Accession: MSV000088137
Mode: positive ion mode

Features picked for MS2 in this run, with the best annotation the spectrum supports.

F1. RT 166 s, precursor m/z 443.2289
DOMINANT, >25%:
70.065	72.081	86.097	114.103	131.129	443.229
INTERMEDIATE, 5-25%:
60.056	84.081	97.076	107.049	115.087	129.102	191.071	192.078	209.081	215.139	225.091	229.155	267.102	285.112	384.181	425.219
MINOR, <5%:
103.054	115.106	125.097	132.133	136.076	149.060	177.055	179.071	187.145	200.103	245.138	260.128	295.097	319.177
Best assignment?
Ion C23H31N4O5+, likely [M+H]+ of C23H30N4O5; structure open. Estimated probability 0.96.
Peaks:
70.065 = C4H8N+
72.081 = C4H10N+
84.081 = C5H10N+
86.097 = C5H12N+
97.076 = C5H9N2+
103.054 = C8H7+
107.049 = C7H7O+
114.103 = C5H12N3+
115.087 = C5H11N2O+
125.097 = C8H13O+
129.102 = C6H13N2O+
131.129 = C5H15N4+
136.076 = C8H10NO+
149.060 = C9H9O2+
177.055 = C10H9O3+
179.071 = C10H11O3+
187.145 = C9H19N2O2+
191.071 = C11H11O3+
200.103 = C8H14N3O3+
215.139 = C10H19N2O3+
225.091 = C15H13O2+
229.155 = C11H21N2O3+
260.128 = C15H18NO3+
267.102 = C17H15O3+
285.112 = C17H17O4+
295.097 = C18H15O4+
319.177 = C16H23N4O3+
384.181 = C22H26NO5+
425.219 = C23H29N4O4+
443.229 = precursor

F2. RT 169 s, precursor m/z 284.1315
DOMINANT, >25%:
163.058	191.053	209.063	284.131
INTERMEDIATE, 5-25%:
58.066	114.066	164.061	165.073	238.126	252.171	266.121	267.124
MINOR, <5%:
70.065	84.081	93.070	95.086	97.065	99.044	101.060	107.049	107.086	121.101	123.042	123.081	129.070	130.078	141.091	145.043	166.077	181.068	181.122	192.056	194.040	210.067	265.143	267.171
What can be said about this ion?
Ion C14H22NO3S+, likely [M+H]+ of C14H21NO3S; structure open. Estimated probability 0.82.
Peaks:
58.066 = C3H8N+
99.044 = C5H7O2+
123.081 = C8H11O+
163.058 = C10H11S+
165.073 = C10H13S+
191.053 = C11H11OS+
209.063 = C11H13O2S+
238.126 = C13H20NOS+
266.121 = C14H20NO2S+
284.131 = precursor

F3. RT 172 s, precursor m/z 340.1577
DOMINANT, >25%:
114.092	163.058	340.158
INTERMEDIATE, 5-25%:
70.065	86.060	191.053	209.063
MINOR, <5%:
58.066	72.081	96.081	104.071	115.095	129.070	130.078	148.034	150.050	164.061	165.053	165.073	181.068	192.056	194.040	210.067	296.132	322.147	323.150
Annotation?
Ion C17H26NO4S+, likely [M+H]+ of C17H25NO4S; structure open. Estimated probability 0.74.
Peaks:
70.065 = C4H8N+
86.060 = C4H8NO+
114.092 = C6H12NO+
163.058 = C10H11S+
165.073 = C10H13S+
191.053 = C11H11OS+
209.063 = C11H13O2S+
322.147 = C17H24NO3S+
340.158 = precursor

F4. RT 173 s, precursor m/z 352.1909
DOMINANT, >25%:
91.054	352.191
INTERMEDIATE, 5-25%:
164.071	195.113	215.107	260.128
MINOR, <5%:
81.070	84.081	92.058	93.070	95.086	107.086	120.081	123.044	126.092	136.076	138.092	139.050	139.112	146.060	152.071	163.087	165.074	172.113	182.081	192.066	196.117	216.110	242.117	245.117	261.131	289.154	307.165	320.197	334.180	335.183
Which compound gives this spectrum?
Ion formula C22H26NO3+; adduct and structure open. Estimated probability 1.00.
Peaks:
91.054 = C7H7+
138.092 = C8H12NO+
164.071 = C9H10NO2+
182.081 = C9H12NO3+
215.107 = C14H15O2+
260.128 = C15H18NO3+
334.180 = C22H24NO2+
352.191 = precursor

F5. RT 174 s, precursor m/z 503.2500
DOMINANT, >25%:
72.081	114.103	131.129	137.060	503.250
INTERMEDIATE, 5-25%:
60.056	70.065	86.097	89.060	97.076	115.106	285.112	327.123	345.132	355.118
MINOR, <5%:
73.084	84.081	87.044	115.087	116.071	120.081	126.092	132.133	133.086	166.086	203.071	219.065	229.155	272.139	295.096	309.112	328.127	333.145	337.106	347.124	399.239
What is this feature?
Ion C25H35N4O7+, likely [M+H]+ of C25H34N4O7; structure open. Estimated probability 0.95.
Peaks:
70.065 = C4H8N+
72.081 = C4H10N+
86.097 = C5H12N+
97.076 = C5H9N2+
114.103 = C5H12N3+
131.129 = C5H15N4+
137.060 = C8H9O2+
219.065 = C12H11O4+
229.155 = C11H21N2O3+
285.112 = C17H17O4+
327.123 = C19H19O5+
355.118 = C20H19O6+
503.250 = precursor

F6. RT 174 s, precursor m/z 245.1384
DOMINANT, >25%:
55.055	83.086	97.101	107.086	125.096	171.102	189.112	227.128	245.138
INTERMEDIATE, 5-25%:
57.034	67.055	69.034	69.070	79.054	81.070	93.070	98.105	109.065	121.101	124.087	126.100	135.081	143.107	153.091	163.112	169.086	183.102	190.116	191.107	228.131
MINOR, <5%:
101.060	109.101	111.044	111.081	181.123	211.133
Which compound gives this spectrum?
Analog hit: Azelaic acid | O=C(O)CCCCCCCC(=O)O | [M+H]+ | delta +56.0262 | +C3H4O. So [M+H]+ of C12H20O5. Treat the relationship as a lead only.
Peaks:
55.055 = C4H7+
67.055 = C5H7+
69.034 = C4H5O+
69.070 = C5H9+
79.054 = C6H7+
81.070 = C6H9+
83.086 = C6H11+
93.070 = C7H9+
97.101 = C7H13+
107.086 = C8H11+
109.101 = C8H13+
111.044 = C6H7O2+
111.081 = C7H11O+
125.096 = C8H13O+
135.081 = C9H11O+
143.107 = C8H15O2+
153.091 = C9H13O2+
163.112 = C11H15O+
171.102 = C9H15O3+
181.123 = C11H17O2+
189.112 = C9H17O4+
191.107 = C12H15O2+
227.128 = C12H19O4+
245.138 = precursor

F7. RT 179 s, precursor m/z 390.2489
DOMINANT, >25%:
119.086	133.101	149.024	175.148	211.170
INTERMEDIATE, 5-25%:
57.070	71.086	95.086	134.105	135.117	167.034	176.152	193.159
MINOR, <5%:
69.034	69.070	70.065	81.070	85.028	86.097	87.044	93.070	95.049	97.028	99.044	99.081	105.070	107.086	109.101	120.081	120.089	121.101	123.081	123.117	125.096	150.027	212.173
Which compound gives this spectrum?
Ion C19H36NO7+, likely [M+NH4]+ of C19H32O7; structure open. Likely class: Prenol lipids. Estimated probability 0.92.
Peaks:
57.070 = C4H9+
71.086 = C5H11+
81.070 = C6H9+
95.086 = C7H11+
99.081 = C6H11O+
119.086 = C9H11+
133.101 = C10H13+
135.117 = C10H15+
149.024 = C8H5O3+
167.034 = C8H7O4+
175.148 = C13H19+
193.159 = C13H21O+
211.170 = C13H23O2+

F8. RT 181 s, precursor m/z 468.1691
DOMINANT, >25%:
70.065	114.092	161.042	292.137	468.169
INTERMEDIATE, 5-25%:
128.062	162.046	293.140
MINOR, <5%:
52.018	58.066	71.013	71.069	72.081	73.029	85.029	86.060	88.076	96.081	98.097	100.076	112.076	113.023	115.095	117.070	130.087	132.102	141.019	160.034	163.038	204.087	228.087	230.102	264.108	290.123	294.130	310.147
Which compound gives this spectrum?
Ion formula C22H30NO8S+; adduct and structure open. Likely class: Organooxygen compounds. Estimated probability 0.99.
Peaks:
70.065 = C4H8N+
72.081 = C4H10N+
114.092 = C6H12NO+
161.042 = C10H9S+
292.137 = C16H22NO2S+
468.169 = precursor

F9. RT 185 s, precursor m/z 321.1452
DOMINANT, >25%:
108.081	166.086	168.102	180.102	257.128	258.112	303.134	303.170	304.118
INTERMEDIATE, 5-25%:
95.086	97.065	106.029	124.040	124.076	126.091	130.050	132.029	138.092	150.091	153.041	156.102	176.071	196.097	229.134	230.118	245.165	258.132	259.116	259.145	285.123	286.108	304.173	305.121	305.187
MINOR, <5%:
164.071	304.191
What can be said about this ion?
Ion formula C16H21N2O5+; adduct and structure open. Estimated probability 0.97.
Peaks:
95.086 = C7H11+
97.065 = C6H9O+
106.029 = C6H4NO+
108.081 = C7H10N+
124.040 = C6H6NO2+
124.076 = C7H10NO+
126.091 = C7H12NO+
130.050 = C5H8NO3+
132.029 = C4H6NO4+
138.092 = C8H12NO+
150.091 = C9H12NO+
156.102 = C8H14NO2+
164.071 = C9H10NO2+
166.086 = C9H12NO2+
168.102 = C9H14NO2+
176.071 = C10H10NO2+
180.102 = C10H14NO2+
196.097 = C10H14NO3+
229.134 = C14H17N2O+
230.118 = C14H16NO2+
257.128 = C15H17N2O2+
258.112 = C15H16NO3+
259.145 = C15H19N2O2+
285.123 = C16H17N2O3+
286.108 = C16H16NO4+
303.134 = C16H19N2O4+
304.118 = C16H18NO5+

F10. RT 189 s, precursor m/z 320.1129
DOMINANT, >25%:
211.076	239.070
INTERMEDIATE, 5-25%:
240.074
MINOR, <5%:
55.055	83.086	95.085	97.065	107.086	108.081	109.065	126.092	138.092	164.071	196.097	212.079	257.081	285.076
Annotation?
Ion C16H18NO6+, likely [M+NH4]+ of C16H14O6; structure open. Estimated probability 0.96.
Peaks:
196.097 = C10H14NO3+
211.076 = C14H11O2+
239.070 = C15H11O3+

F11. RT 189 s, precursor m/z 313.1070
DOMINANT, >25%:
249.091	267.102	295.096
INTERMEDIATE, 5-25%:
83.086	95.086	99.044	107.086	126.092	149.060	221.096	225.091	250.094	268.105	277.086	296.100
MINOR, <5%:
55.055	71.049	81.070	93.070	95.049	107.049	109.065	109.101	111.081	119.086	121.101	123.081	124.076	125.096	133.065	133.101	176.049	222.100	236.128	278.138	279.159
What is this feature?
Best ion formula, uncertain: C18H17O5+. This ion alone may not settle the call. Estimated probability 0.87.
Peaks:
83.086 = C6H11+
95.086 = C7H11+
99.044 = C5H7O2+
107.049 = C7H7O+
107.086 = C8H11+
111.081 = C7H11O+
149.060 = C9H9O2+
221.096 = C16H13O+
225.091 = C15H13O2+
249.091 = C17H13O2+
267.102 = C17H15O3+
277.086 = C18H13O3+
295.096 = C18H15O4+

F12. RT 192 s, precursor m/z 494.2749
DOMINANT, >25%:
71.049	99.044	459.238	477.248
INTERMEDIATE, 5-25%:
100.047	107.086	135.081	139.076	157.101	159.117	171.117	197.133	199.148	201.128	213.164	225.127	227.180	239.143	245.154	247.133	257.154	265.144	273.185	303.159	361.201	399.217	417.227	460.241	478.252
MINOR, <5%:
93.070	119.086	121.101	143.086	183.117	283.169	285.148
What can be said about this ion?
Ion C26H40NO8+, likely [M+NH4]+ of C26H36O8; structure open. Estimated probability 0.99.
Peaks:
71.049 = C4H7O+
93.070 = C7H9+
99.044 = C5H7O2+
107.086 = C8H11+
119.086 = C9H11+
121.101 = C9H13+
135.081 = C9H11O+
139.076 = C8H11O2+
143.086 = C11H11+
157.101 = C12H13+
159.117 = C12H15+
171.117 = C13H15+
183.117 = C14H15+
197.133 = C15H17+
199.148 = C15H19+
201.128 = C14H17O+
213.164 = C16H21+
225.127 = C16H17O+
227.180 = C17H23+
239.143 = C17H19O+
245.154 = C16H21O2+
247.133 = C15H19O3+
257.154 = C17H21O2+
265.144 = C15H21O4+
273.185 = C18H25O2+
283.169 = C19H23O2+
285.148 = C18H21O3+
303.159 = C18H23O4+
361.201 = C21H29O5+
399.217 = C24H31O5+
417.227 = C24H33O6+
459.238 = C26H35O7+
477.248 = C26H37O8+

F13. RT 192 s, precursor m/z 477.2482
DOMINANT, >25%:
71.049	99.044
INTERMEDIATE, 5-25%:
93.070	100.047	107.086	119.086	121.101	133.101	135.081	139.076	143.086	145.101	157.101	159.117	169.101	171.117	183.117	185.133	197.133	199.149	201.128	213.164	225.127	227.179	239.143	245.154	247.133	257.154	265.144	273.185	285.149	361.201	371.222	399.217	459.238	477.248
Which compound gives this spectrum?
Ion formula C26H37O8+; adduct and structure open. Estimated probability 0.99.
Peaks:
71.049 = C4H7O+
93.070 = C7H9+
99.044 = C5H7O2+
107.086 = C8H11+
119.086 = C9H11+
121.101 = C9H13+
133.101 = C10H13+
135.081 = C9H11O+
139.076 = C8H11O2+
143.086 = C11H11+
145.101 = C11H13+
157.101 = C12H13+
159.117 = C12H15+
169.101 = C13H13+
171.117 = C13H15+
183.117 = C14H15+
185.133 = C14H17+
197.133 = C15H17+
199.149 = C15H19+
201.128 = C14H17O+
213.164 = C16H21+
225.127 = C16H17O+
227.179 = C17H23+
239.143 = C17H19O+
245.154 = C16H21O2+
247.133 = C15H19O3+
257.154 = C17H21O2+
265.144 = C15H21O4+
273.185 = C18H25O2+
285.149 = C18H21O3+
361.201 = C21H29O5+
371.222 = C23H31O4+
399.217 = C24H31O5+
459.238 = C26H35O7+
477.248 = precursor

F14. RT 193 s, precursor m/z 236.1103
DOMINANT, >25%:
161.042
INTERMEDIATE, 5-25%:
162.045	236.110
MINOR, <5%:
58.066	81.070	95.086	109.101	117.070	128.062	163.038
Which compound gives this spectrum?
Ion formula C13H18NOS+; adduct and structure open. Likely class: Benzothiophenes. Estimated probability 0.94.
Peaks:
161.042 = C10H9S+
236.110 = precursor

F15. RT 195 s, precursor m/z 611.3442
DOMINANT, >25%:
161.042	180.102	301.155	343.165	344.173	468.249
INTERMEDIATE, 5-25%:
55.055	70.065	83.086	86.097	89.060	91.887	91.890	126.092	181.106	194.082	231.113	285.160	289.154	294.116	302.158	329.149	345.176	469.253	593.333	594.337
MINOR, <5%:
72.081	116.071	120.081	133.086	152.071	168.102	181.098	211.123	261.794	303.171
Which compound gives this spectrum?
Ion C33H47N4O7+, likely [M+H]+ of C33H46N4O7; structure open. Likely class: Tetrapyrroles and derivatives. Estimated probability 0.93.
Peaks:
55.055 = C4H7+
70.065 = C4H8N+
72.081 = C4H10N+
83.086 = C6H11+
86.097 = C5H12N+
116.071 = C5H10NO2+
120.081 = C8H10N+
126.092 = C7H12NO+
152.071 = C8H10NO2+
168.102 = C9H14NO2+
180.102 = C10H14NO2+
181.098 = C9H13N2O2+
194.082 = C10H12NO3+
211.123 = C14H15N2+
231.113 = C13H15N2O2+
285.160 = C17H21N2O2+
289.154 = C16H21N2O3+
301.155 = C17H21N2O3+
303.171 = C17H23N2O3+
329.149 = C18H21N2O4+
343.165 = C19H23N2O4+
344.173 = C19H24N2O4+•
468.249 = C26H34N3O5+
593.333 = C33H45N4O6+

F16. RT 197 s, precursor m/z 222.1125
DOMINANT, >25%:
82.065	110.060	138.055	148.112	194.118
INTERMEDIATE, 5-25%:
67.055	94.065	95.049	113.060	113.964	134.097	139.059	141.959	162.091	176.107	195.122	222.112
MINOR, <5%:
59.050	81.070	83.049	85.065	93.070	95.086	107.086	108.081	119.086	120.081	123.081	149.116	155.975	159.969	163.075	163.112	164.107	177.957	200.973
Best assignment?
Ion C12H16NO3+, likely [M+H]+ of C12H15NO3; structure open. Estimated probability 0.78.
Peaks:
67.055 = C5H7+
81.070 = C6H9+
82.065 = C5H8N+
83.049 = C5H7O+
93.070 = C7H9+
94.065 = C6H8N+
95.049 = C6H7O+
110.060 = C6H8NO+
113.060 = C6H9O2+
120.081 = C8H10N+
134.097 = C9H12N+
138.055 = C7H8NO2+
148.112 = C10H14N+
162.091 = C10H12NO+
163.075 = C10H11O2+
176.107 = C11H14NO+
194.118 = C11H16NO2+
222.112 = precursor
Structure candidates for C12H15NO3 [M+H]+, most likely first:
CCC(C)C1C(=O)OCc2ccc(C=O)n21 (42%)
Cc1ccc(C=O)n1C1C(=O)OC(C)C1C (in silico) (3%)
none of these (55%)

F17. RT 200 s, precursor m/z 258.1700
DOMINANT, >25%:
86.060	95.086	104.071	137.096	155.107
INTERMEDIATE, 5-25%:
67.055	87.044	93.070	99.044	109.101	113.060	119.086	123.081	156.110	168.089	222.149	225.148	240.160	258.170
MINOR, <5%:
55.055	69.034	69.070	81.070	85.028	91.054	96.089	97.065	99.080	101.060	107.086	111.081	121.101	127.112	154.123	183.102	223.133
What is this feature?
Ion C13H24NO4+, likely [M+H]+ of C13H23NO4; structure open. Estimated probability 0.88.
Peaks:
55.055 = C4H7+
67.055 = C5H7+
69.034 = C4H5O+
85.028 = C4H5O2+
86.060 = C4H8NO+
87.044 = C4H7O2+
91.054 = C7H7+
93.070 = C7H9+
95.086 = C7H11+
99.044 = C5H7O2+
101.060 = C5H9O2+
104.071 = C4H10NO2+
107.086 = C8H11+
109.101 = C8H13+
113.060 = C6H9O2+
119.086 = C9H11+
123.081 = C8H11O+
137.096 = C9H13O+
155.107 = C9H15O2+
222.149 = C13H20NO2+
240.160 = C13H22NO3+
258.170 = precursor

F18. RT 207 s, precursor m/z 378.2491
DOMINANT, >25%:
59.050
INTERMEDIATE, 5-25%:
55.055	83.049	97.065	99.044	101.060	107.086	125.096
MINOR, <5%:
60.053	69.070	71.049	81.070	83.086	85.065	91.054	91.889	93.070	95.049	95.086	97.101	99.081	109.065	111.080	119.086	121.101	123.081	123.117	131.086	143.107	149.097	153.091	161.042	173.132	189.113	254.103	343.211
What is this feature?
Ion C18H36NO7+, likely [M+NH4]+ of C18H32O7; structure open. Estimated probability 0.96.
Peaks:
55.055 = C4H7+
59.050 = C3H7O+
81.070 = C6H9+
83.049 = C5H7O+
95.086 = C7H11+
97.065 = C6H9O+
99.044 = C5H7O2+
101.060 = C5H9O2+
107.086 = C8H11+
119.086 = C9H11+
125.096 = C8H13O+
